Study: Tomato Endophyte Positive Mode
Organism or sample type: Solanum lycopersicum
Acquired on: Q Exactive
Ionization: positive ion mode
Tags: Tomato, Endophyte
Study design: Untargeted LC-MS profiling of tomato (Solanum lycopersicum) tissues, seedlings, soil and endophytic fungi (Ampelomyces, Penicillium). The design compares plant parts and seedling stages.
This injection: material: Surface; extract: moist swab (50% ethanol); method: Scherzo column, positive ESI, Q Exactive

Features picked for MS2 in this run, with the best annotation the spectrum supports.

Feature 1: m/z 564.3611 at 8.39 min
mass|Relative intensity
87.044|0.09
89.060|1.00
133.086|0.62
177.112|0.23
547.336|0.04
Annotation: Peaks explained: 177.112 C8H17O4+, 133.086 C6H13O3+, 89.060 C4H9O2+, 87.044 C4H7O2+. Level 3: C24H50O13 | [M+NH4]+ | dodecaethylene glycol or isomer | OCCOCCOCCOCCOCCOCCOCCOCCOCCOCCOCCOCCO

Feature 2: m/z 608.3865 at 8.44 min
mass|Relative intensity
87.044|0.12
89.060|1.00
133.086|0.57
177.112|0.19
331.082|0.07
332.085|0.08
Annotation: C26H54O14, [M+NH4]+: HO-PEG13-OH or an isomer (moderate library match). OCCOCCOCCOCCOCCOCCOCCOCCOCCOCCOCCOCCOCCO

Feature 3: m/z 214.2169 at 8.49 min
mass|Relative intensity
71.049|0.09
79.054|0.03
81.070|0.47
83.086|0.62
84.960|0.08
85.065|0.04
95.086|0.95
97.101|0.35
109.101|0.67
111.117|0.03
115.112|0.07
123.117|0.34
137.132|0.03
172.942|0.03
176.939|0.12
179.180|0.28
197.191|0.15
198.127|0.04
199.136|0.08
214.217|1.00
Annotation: Main product ions: 109.101 C8H13+, 95.086 C7H11+, 83.086 C6H11+. Ion formula C13H28NO+; adduct and structure open.

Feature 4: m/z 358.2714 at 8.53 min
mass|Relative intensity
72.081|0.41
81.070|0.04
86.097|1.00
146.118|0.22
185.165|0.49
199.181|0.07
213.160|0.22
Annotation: C18H36N3O4+; most likely C18H35N3O4 as [M+H]+. No structure assigned. Likely class: Polypeptides.

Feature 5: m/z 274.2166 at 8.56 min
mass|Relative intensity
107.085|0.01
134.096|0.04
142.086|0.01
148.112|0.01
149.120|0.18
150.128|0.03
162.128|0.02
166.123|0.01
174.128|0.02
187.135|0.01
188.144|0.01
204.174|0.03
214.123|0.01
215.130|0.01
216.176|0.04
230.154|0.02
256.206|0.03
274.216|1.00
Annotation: C18H28NO+; most likely C18H27NO as [M+H]+. No structure assigned.
